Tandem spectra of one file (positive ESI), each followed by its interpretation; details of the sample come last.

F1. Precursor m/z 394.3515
strong (>30%): 394.3557 [C21H48NO5+ (precursor)] 377.3257 [C21H45O5+ loss of NH3] 195.1234 [C8H19O5+]
medium (5-30%): 177.1116 133.0867 89.0610
Best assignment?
Likely formula C21H44O5 ([M+NH4]+, ion C21H48NO5+). Class: Organooxygen compounds. (p = 0.95). Eluted at 2.1 min.
Structure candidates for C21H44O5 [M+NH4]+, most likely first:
- 2-[2-[2-(2-tridecoxyethoxy)ethoxy]ethoxy]ethanol, CCCCCCCCCCCCCOCCOCCOCCOCCO (0.26)
- 2-[2-[2-[2-(11-methyldodecoxy)ethoxy]ethoxy]ethoxy]ethanol, CC(C)CCCCCCCCCCOCCOCCOCCOCCO (0.03)
- something else (0.71)

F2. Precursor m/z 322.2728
strong (>30%): 322.2719 [C20H36NO2+ (precursor)] 305.2492 [C20H33O2+ loss of NH3]
medium (5-30%): 239.1514 221.1539 [C14H21O2+] 207.1355 191.1847 147.1157 [C11H15+] 137.1323 [C10H17+] 135.1202 133.1020 [C10H13+] 121.0984 109.1042 107.0832 95.0864 [C7H11+] 93.0750
weak (<5%): 287.2542 189.1246 81.0707 [C6H9+]
What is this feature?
Composition C20H36NO2+; not identified further. (p = 1.00). Eluted at 2.2 min.

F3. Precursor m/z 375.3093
strong (>30%): 375.3131 [C21H43O5+ (precursor)] 357.3018 [C21H41O4+ loss of H2O]
medium (5-30%): 315.2272
Which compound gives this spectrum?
Likely formula C21H42O5 ([M+H]+, ion C21H43O5+). (p = 0.99). Eluted at 2.5 min.
Structure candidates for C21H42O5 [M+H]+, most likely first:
- [3-hydroxy-2,2-bis(hydroxymethyl)propyl] hexadecanoate, CCCCCCCCCCCCCCCC(=O)OCC(CO)(CO)CO (0.20)
- something else (0.80)

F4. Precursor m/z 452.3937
strong (>30%): 452.3940 [C24H54NO6+ (precursor)] 435.3650 239.1484 [C10H23O6+]
medium (5-30%): 133.0854 89.0610
weak (<5%): 195.1272 177.1148
Which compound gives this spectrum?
Likely formula C24H50O6 ([M+NH4]+, ion C24H54NO6+). Class: Organooxygen compounds. (p = 0.98). Eluted at 2.5 min.
Structure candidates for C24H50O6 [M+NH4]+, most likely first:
- CCCCCCCCCCCCCCOCCOCCOCCOCCOCCO (0.43)
- CCCCCCCCCCCCC(C)OCCOCCOCCOCCOCCO (in silico) (0.05)
- something else (0.52)

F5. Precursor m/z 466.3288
strong (>30%): 466.3282 [C23H49NO6P+ (precursor)] 294.3156 [C20H40N+]
medium (5-30%): 448.3183 [C23H47NO5P+ loss of H2O] 312.3245 [C20H42NO+]
Annotation?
Likely formula C23H48NO6P ([M+H]+, ion C23H49NO6P+). Class: Glycerophospholipids. (p = 0.98). Eluted at 2.8 min.

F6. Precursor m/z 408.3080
strong (>30%): 408.3071 [C24H42NO4+ (precursor)] 391.2839 [C24H39O4+ loss of NH3] 149.0234 [C8H5O3+]
medium (5-30%): 279.1576 [C16H23O4+] 266.1740 [C15H24NO3+] 261.1477 250.1785 [C15H24NO2+] 221.1764 [C11H25O4+] 167.0339 [C8H7O4+]
weak (<5%): 362.2984 220.1675 206.1492
Annotation?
Composition C24H42NO4+; not identified further. Class: Benzene and substituted derivatives. (p = 0.99). Eluted at 3.2 min.

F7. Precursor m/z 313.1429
strong (>30%): 313.1454 [C19H21O4+ (precursor)] 149.0229 [C8H5O3+] 91.0555 [C7H7+]
medium (5-30%): 205.0780 121.0280 [C7H5O2+]
Which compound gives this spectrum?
Likely formula C19H20O4 ([M+H]+, ion C19H21O4+). Class: Benzene and substituted derivatives. (p = 0.90). Eluted at 3.7 min.
Structure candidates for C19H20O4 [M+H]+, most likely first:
- Benzyl butyl phthalate, CCCCOC(=O)c1ccccc1C(=O)OCc1ccccc1 (0.47)
- Neopentyl glycol dibenzoate, CC(C)(COC(=O)c1ccccc1)COC(=O)c1ccccc1 (0.18)
- something else (0.35)

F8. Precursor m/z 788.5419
strong (>30%): 788.5410 [C42H79NO10P+ (precursor)] 770.5323 [C42H77NO9P+ loss of H2O]
medium (5-30%): 184.0729 [C5H15NO4P+]
Which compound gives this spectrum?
Likely formula C42H78NO10P ([M+H]+, ion C42H79NO10P+). Class: Glycerophospholipids. (p = 0.95). Eluted at 3.8 min.

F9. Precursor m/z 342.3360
strong (>30%): 342.3352 [C21H44NO2+ (precursor)] 325.3099 [C21H41O2+ loss of NH3]
medium (5-30%): 325.2101 325.1722 307.3008 [C21H39O+ loss of H2O + NH3] 307.2815 301.1414 301.0666 289.2895 [C21H37+ loss of 2 H2O + NH3] 269.2453 255.2321 [C16H31O2+ loss of C5H13N] 241.2174 [C15H29O2+] 191.1853 185.1510 163.1479 [C12H19+] 149.1316 [C11H17+] 88.1139 57.0756
Annotation?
Composition C21H44NO2+; not identified further. (p = 0.94). Eluted at 4.0 min.

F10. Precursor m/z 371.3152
strong (>30%): 371.3198 [C22H43O4+ (precursor)] 259.1913 [C14H27O4+] 241.1822 [C14H25O3+] 129.0542 [C6H9O3+] 111.0444 [C6H7O2+]
medium (5-30%): 309.0233 266.9824 147.0662 [C6H11O4+] 101.0613 71.0934 59.0632
weak (<5%): 83.0538 57.0729
Best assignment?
Formula C22H42O4, ion [M+H]+. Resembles Di(2-ethylhexyl) adipate (CCCCC(CC)COC(=O)CCCCC(=O)OCC(CC)CCCC) but not peak for peak; possibly an isomer. Belongs to Fatty Acyls. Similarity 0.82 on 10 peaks. Eluted at 4.1 min.

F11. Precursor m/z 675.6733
strong (>30%): 675.6714 [C44H87N2O2+ (precursor)] 338.3411 [C22H44NO+]
medium (5-30%): 321.3163 [C22H41O+] 303.3038 [C22H39+]
weak (<5%): 184.0717
Which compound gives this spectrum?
Composition C44H87N2O2+; not identified further. Class: Fatty Acyls. (p = 0.98). Eluted at 4.4 min.

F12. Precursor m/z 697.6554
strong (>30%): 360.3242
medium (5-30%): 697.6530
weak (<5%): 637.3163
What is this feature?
Composition C44H86N2NaO2+; not identified further. (p = 0.94). Eluted at 4.4 min.

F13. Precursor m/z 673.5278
strong (>30%): 673.5190
medium (5-30%): 184.0732 [C5H15NO4P+]
weak (<5%): 605.3083
Which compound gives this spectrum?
Level 3: SM 32:2;O2 | C37H73N2O6P | [M+H]+. Eluted at 4.5 min.

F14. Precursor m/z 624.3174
strong (>30%): 624.3185 [C34H39FN9O2+ (precursor)]
medium (5-30%): 568.2552 [C30H31FN9O2+ loss of C4H8] 512.1954 [C26H23FN9O2+] 511.1925
weak (<5%): 567.2507 510.1918 456.1311 [C22H15FN9O2+] 455.1295 338.1860 337.1828 [C20H22FN4+] 336.1798 [C19H22N5O+] 281.1193 [C16H14FN4+] 280.1177 273.2142 [C10H25N8O+] 272.2069 225.0578 [C12H6FN4+] 224.0558 223.0523 [C13H7N2O2+]
What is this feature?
Formula C34H38FN9O2 ([M+H]+), rings plus double bonds: 20. No structure assigned. Eluted at 4.6 min.

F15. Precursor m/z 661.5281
strong (>30%): 661.5239 [C36H74N2O6P+ (precursor)] 184.0739 [C5H15NO4P+]
weak (<5%): 623.2875 125.0018
What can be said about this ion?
Level 3: SM 31:1;O2 | C36H73N2O6P | [M+H]+. Eluted at 4.6 min.

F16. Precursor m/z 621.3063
strong (>30%): 621.3090 [C33H51O7P2+ (precursor)] 509.1846 [C25H35O7P2+]
medium (5-30%): 565.2463 [C29H43O7P2+ loss of C4H8] 453.1222 [C21H27O7P2+] 335.1768 279.1148 223.0518
weak (<5%): 433.1543 [C19H31O7P2+] 397.0602 [C17H19O7P2+] 271.2059 [C19H27O+] 215.1432 [C15H19O+]
What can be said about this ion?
Likely formula C33H50O7P2 ([M+H]+, ion C33H51O7P2+). Class: Benzene and substituted derivatives. (p = 0.94). Eluted at 4.7 min.
Structure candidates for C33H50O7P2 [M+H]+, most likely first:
- CC(C)(C)c1ccc(OP2OCC3(CO2)COP(=O)(Oc2ccc(C(C)(C)C)cc2C(C)(C)C)OC3)c(C(C)(C)C)c1 (0.30)
- CC(C)(C)c1ccc(OP2(=O)OCC3(CO2)COP(=O)(c2ccc(C(C)(C)C)cc2C(C)(C)C)OC3)c(C(C)(C)C)c1 (in silico) (0.04)
- something else (0.66)

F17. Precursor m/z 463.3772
strong (>30%): 463.3825 [C29H51O4+ (precursor)] 445.3687 [C29H49O3+ loss of H2O]
medium (5-30%): 446.3766 446.1144 445.3335 428.3560 427.3564 [C29H47O2+ loss of 2 H2O] 417.3738 [C28H49O2+ loss of CH2O2] 403.3580 [C27H47O2+ loss of C2H4O2] 399.3656 [C28H47O+ loss of CH2O2 + H2O] 342.0189 177.0916 [C11H13O2+] 167.0722 149.1024 139.0763 [C8H11O2+]
weak (<5%): 207.1360 179.0663 137.0602 [C8H9O2+]
What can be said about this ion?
Likely formula C29H50O4 ([M+H]+, ion C29H51O4+). (p = 0.84). Eluted at 4.9 min.
Structure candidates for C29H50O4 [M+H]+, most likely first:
- CC1=C(C)C(=O)C2(CCC(C)(O)CCCC(C)CCCC(C)CCCC(C)C)OC2(C)C1=O (0.12)
- Alpha-Tocospiro A, CC(=O)C1(O)C(C)=C(C)C(=O)C12CCC(C)(CCCC(C)CCCC(C)CCCC(C)C)O2 (0.11)
- CC1=C(CCC(C)(O)CCCC(C)CCCC(C)CCCC(C)C)C(=O)C2(C)OC2(C)C1=O (0.11)
- CC(=O)C12OC(C)(CCCC(C)CCCC(C)CCCC(C)C)CCC1(O)C(=O)C(C)=C2C (0.05)
- CC1=C2CCC(C)(CCCC(C)CCCC(C)CCCC(C)C)OC23OC3(C)C(C)(O)C1=O (0.03)
- something else (0.58)

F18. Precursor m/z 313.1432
strong (>30%): 149.0238 [C8H5O3+] 91.0547 [C7H7+]
medium (5-30%): 313.1406 [C19H21O4+ (precursor)] 205.0924 170.1174 121.0269
weak (<5%): 296.2133 65.0443 65.0374 [C5H5+]
Which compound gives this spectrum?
Benzyl butyl phthalate, CCCCOC(=O)c1ccccc1C(=O)OCc1ccccc1 or a close isomer (C19H20O4, [M+H]+). Class: Benzene and substituted derivatives. (p = 0.95). Eluted at 5.2 min.
Structure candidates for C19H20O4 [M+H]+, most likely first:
- Benzyl butyl phthalate, CCCCOC(=O)c1ccccc1C(=O)OCc1ccccc1 (0.42)
- something else (0.58)

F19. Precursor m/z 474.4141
strong (>30%): 439.3795 [C27H51O4+ loss of H2O + NH3] 285.2413 [C17H33O3+] 229.1809 [C13H25O3+]
medium (5-30%): 474.4197 [C27H56NO5+ (precursor)] 457.3896 [C27H53O5+ loss of NH3] 439.3551 257.2127 [C15H29O3+] 165.0883 88.1178
weak (<5%): 457.4026 257.1973
What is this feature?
[M+NH4]+ of DG 24:0, C27H52O5 (rule-based lipid annotation). Eluted at 5.3 min.

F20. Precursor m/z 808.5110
strong (>30%): 808.5115 [C44H75NO10P+ (precursor)] 623.5025
medium (5-30%): 791.5864 773.5691 712.5268 495.3766 491.3451 337.2762 [C21H37O3+] 309.2754
weak (<5%): 755.5991 750.5717 184.0759
Annotation?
[M+H]+ of PS 38:6, C44H74NO10P (rule-based lipid annotation). Eluted at 5.3 min.

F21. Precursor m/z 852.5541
strong (>30%): 852.5499 575.4984
medium (5-30%): 835.6347 835.5358 [C43H80O13P+ loss of NH3] 817.6190 817.5930 799.6110 790.4956 561.3777 [C26H58O10P+]
weak (<5%): 579.3736 465.3551
Which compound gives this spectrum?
Level 3: PI 34:2 | C43H79O13P | [M+NH4]+. Eluted at 5.4 min.

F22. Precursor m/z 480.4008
strong (>30%): 463.3755 [C29H51O4+ loss of NH3] 445.3690 [C29H49O3+ loss of H2O + NH3]
medium (5-30%): 480.3986 427.3610 [C29H47O2+ loss of 2 H2O + NH3] 417.3739 [C28H49O2+ loss of CH5NO2] 403.3643 399.3556 385.3439 [C27H45O+ loss of C2H9NO3] 177.0913 [C11H13O2+] 137.0574
weak (<5%): 139.0735
What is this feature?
Likely formula C29H50O4 ([M+NH4]+, ion C29H54NO4+). (p = 0.98). Eluted at 5.4 min.
Structure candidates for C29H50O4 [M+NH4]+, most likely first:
- CC1=C(CCC(C)(O)CCCC(C)CCCC(C)CCCC(C)C)C(=O)C2(C)OC2(C)C1=O (0.16)
- Alpha-Tocospiro A, CC(=O)C1(O)C(C)=C(C)C(=O)C12CCC(C)(CCCC(C)CCCC(C)CCCC(C)C)O2 (0.15)
- CC1=C(C)C(=O)C2(CCC(C)(O)CCCC(C)CCCC(C)CCCC(C)C)OC2(C)C1=O (0.10)
- CC1=C2CCC(C)(CCCC(C)CCCC(C)CCCC(C)C)OC23OC3(C)C(C)(O)C1=O (0.07)
- CC(=O)C12OC(C)(CCCC(C)CCCC(C)CCCC(C)C)CCC1(O)C(=O)C(C)=C2C (0.05)
- something else (0.47)

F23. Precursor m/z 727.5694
strong (>30%): 727.5732 [C41H80N2O6P+ (precursor)]
medium (5-30%): 184.0727 [C5H15NO4P+]
weak (<5%): 692.5363 [C41H75NO5P+ loss of H2O + NH3] 668.4619 668.4236 665.3346 468.3539 309.2772 [C20H37O2+] 309.2685
Annotation?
Lipid: SM 36:3;O2 (C41H79N2O6P, [M+H]+). Sum composition; the individual chains are not resolved. Eluted at 5.4 min.

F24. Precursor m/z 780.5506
strong (>30%): 780.5502 [C44H79NO8P+ (precursor)]
medium (5-30%): 184.0730 [C5H15NO4P+]
weak (<5%): 763.5520 505.1015 447.1158 431.0919 375.0953 373.0942 357.0721 356.0746 344.0158 343.0187 341.0226 281.0533 266.9939
What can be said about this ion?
Fragments are those of a phosphatidylcholine. Mass fits PC 36:5, C44H78NO8P, as [M+H]+. Sum composition; the individual chains are not resolved. Eluted at 5.4 min.

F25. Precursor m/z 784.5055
strong (>30%): 784.5082 [C42H75NO10P+ (precursor)] 599.5009
medium (5-30%): 766.5252 313.2724 [C19H37O3+]
Identity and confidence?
Level 3: PS 36:4 | C42H74NO10P | [M+H]+. Eluted at 5.4 min.

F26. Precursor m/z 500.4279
strong (>30%): 500.4305 [C29H58NO5+ (precursor)] 465.3940 [C29H53O4+ loss of H2O + NH3] 339.2889 [C21H39O3+]
medium (5-30%): 483.4089 [C29H55O5+ loss of NH3] 285.2441 [C17H33O3+] 201.1486 [C11H21O3+]
weak (<5%): 229.1799 [C13H25O3+]
Best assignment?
Level 3: DG 8:0_18:1 | C29H54O5 | [M+NH4]+. Eluted at 5.5 min.

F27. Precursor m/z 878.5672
strong (>30%): 601.5192 [C39H69O4+]
medium (5-30%): 861.5491 [C45H82O13P+ loss of NH3]
weak (<5%): 843.6279
Which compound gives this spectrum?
phosphatidylinositol; PI 36:3; C45H81O13P; [M+NH4]+. Eluted at 5.5 min.

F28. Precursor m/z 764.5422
strong (>30%): 575.5007
medium (5-30%): 764.5431 [C40H79NO10P+ (precursor)] 747.5515 747.5242 [C40H76O10P+ loss of NH3] 623.4907 [C37H67O7+]
Identity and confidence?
[M+NH4]+ of PG 34:2, C40H75O10P (rule-based lipid annotation). Eluted at 5.5 min.

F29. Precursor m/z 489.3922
strong (>30%): 489.3937 [C31H53O4+ (precursor)] 429.3714 [C29H49O2+ loss of C2H4O2]
medium (5-30%): 177.0912 [C11H13O2+] 165.0906 [C10H13O2+] 131.0858 [C10H11+]
weak (<5%): 401.3777 [C28H49O+ loss of C3H4O3] 373.3117 [C25H41O2+] 233.1527 [C15H21O2+] 191.1434 [C13H19O+] 149.0966 [C10H13O+] 137.0968 [C9H13O+]
What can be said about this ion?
Composition C31H53O4+; not identified further. (p = 0.98). Eluted at 5.6 min.

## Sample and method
Species: Homo sapiens
This injection: time: 7 days; material: white adipose tissue; method: positive ion mode; dose: 1 uM
Title: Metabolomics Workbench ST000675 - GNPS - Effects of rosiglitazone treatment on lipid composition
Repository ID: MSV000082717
